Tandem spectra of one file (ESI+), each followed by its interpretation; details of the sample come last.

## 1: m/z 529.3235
100.112 (72%)[C6H14N+] 126.092 (43%)[C7H12NO+] 130.050 (16%)[C5H8NO3+] 142.123 (100%)[C8H16NO+] 159.149 (17%)[C8H19N2O+] 168.102 (21%)[C9H14NO2+] 200.128 (86%)[C10H18NO3+] 210.149 (38%)[C12H20NO2+] 268.202 (19%)[C14H26N3O2+] 269.186 (56%)[C14H25N2O3+] 327.191 (37%)[C16H27N2O5+] 385.318 (45%)[C20H41N4O3+ loss of C5H4O5] 409.319 (18%) 485.335 (71%)[C24H45N4O6+ loss of CO2]
C25H45N4O8+; most likely C25H44N4O8 as [M+H]+. No structure assigned. (p = 0.99). Eluted at 4.9 min.

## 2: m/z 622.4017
87.044 (13%)[C4H7O2+] 89.060 (100%)[C4H9O2+] 131.070 (5%)[C6H11O3+] 133.086 (67%)[C6H13O3+] 175.097 (4%)[C8H15O4+] 177.112 (20%)[C8H17O4+] 184.074 (5%) 447.347 (3%) 547.334 (5%)[C24H51O13+ loss of C3H9NO]
C27H60NO14+; most likely C27H56O14 as [M+NH4]+. No structure assigned. Likely class: Organooxygen compounds. (p = 0.95). Eluted at 4.9 min.
Ranked candidates for C27H56O14 [M+NH4]+: COCCOCCOCCOCCOCCOCCOCCOCCOCCOCCOCCOCCOCCO 0.30; CC(O)COCCOCCOCCOCCOCCOCCOCCOCCOCCOCCOCCOCCO (in silico) 0.04; something else 0.66

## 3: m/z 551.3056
365.289 (11%) 407.300 (9%) 433.279 (12%) 465.306 (15%)[C22H42N4NaO5+ loss of C3H2O3] 475.290 (9%)[C23H40N4NaO5+ loss of C2H4O3] 507.316 (100%)[C24H44N4NaO6+ loss of CO2]
C25H44N4NaO8+; most likely C25H44N4O8 as [M+Na]+. No structure assigned. This ion alone may not settle the call. (p = 0.92). Eluted at 4.9 min.

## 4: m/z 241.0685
107.086 (12%) 123.080 (10%)[C8H11O+ loss of CH3NaO5] 125.096 (11%) 135.081 (11%) 139.112 (13%) 149.060 (15%)[C9H9O2+ loss of H5NaO4] 159.066 (33%)[C7H11O4+ loss of C2H3NaO2] 163.076 (17%) 181.047 (100%)[C7H10NaO4+ loss of C2H4O2] 181.086 (11%) 181.122 (12%) 191.071 (21%) 223.133 (18%) 241.069 (85%)[precursor]
Ion formula C9H14NaO6+; adduct and structure open. (p = 0.96). Eluted at 5.0 min.
Ranked candidates for C9H14O6 [M+Na]+: triacetin, CC(=O)OCC(COC(C)=O)OC(C)=O 0.35; 3-acetyloxy-2-(acetyloxymethyl)-2-methylpropanoic acid, CC(=O)OCC(C)(COC(C)=O)C(=O)O 0.03; something else 0.62

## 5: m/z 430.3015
87.044 (5%)[C4H7O2+] 89.060 (100%)[C4H9O2+] 103.075 (11%)[C5H11O2+] 117.091 (40%)[C6H13O2+] 133.086 (83%)[C6H13O3+] 147.102 (8%)[C7H15O3+] 175.133 (11%)[C9H19O3+] 177.112 (15%)[C8H17O4+] 191.128 (5%)[C9H19O4+] 195.123 (5%)[C8H19O5+] 239.149 (51%)[C10H23O6+ loss of C9H21NO3] 297.191 (16%)[C13H29O7+ loss of C6H15NO2] 355.234 (8%)[C16H35O8+ loss of C3H9NO] 413.275 (14%)[C19H41O9+ loss of NH3]
C19H44NO9+; most likely C19H40O9 as [M+NH4]+. No structure assigned. (p = 0.95). Eluted at 4.9 min.

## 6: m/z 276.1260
81.034 (4%) 81.070 (5%)[C6H9+ loss of C6H13NO4S] 95.086 (100%)[C7H11+ loss of C5H11NO4S] 123.081 (34%)[C8H11O+ loss of C4H11NO3S] 153.073 (7%)[C9H13S+ loss of C3H9NO4] 155.107 (34%)[C9H15O2+ loss of C3H7NO2S] 259.100 (9%)[C12H19O4S+ loss of NH3] 276.126 (4%)[precursor]
Ion formula C12H22NO4S+; adduct and structure open. (p = 0.98). Eluted at 4.9 min.

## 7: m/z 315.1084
81.070 (3%)[C6H9+] 109.065 (4%)[C7H9O+] 149.096 (2%) 159.092 (25%)[C10H11N2+ loss of C5H4N2O4] 184.087 (24%)[C11H10N3+ loss of C4H5NO4] 214.098 (9%)[C12H12N3O+ loss of C3H3NO3] 216.114 (7%)[C12H14N3O+ loss of C3HNO3] 219.102 (3%)[C13H15O3+ loss of C2N4O] 230.092 (3%)[C12H12N3O2+ loss of C3H3NO2] 258.088 (44%)[C13H12N3O3+ loss of C2H3NO] 272.103 (10%)[C14H14N3O3+ loss of HNCO] 283.083 (38%)[C14H11N4O3+ loss of CH4O] 283.112 (2%) 315.108 (100%)[precursor]
C15H15N4O4+; most likely C15H14N4O4 as [M+H]+. No structure assigned. Likely class: Pteridines and derivatives. (p = 0.95). Eluted at 5.1 min.

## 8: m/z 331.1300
162.055 (8%)[C9H8NO2+ loss of C8H11NO3] 189.066 (7%)[C10H9N2O2+ loss of C7H10O3] 215.082 (7%)[C12H11N2O2+ loss of C5H8O3] 229.098 (8%)[C13H13N2O2+ loss of C4H6O3] 257.092 (12%)[C14H13N2O3+ loss of C3H6O2] 257.129 (8%)[C15H17N2O2+ loss of C2H2O3] 271.108 (10%)[C15H15N2O3+ loss of C2H4O2] 273.167 (12%) 275.139 (7%)[C15H19N2O3+ loss of C2O2] 285.123 (19%)[C16H17N2O3+ loss of CH2O2] 295.108 (7%)[C17H15N2O3+ loss of 2 H2O] 303.134 (6%)[C16H19N2O4+ loss of CO] 313.118 (33%)[C17H17N2O4+ loss of H2O] 331.129 (100%)[precursor]
Ion formula C17H19N2O5+; adduct and structure open. (p = 0.99). Eluted at 5.0 min.

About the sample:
Organism or sample type: Pseudo-nitzschia delicatissima
Acquired on: Q-Exactive
Study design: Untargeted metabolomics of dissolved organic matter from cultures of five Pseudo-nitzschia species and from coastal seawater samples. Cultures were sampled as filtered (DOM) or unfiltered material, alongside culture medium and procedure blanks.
Run details: material: culture dissolved organic matter; extract: unfiltered
Study: Pseudonitzschia Metabolomes
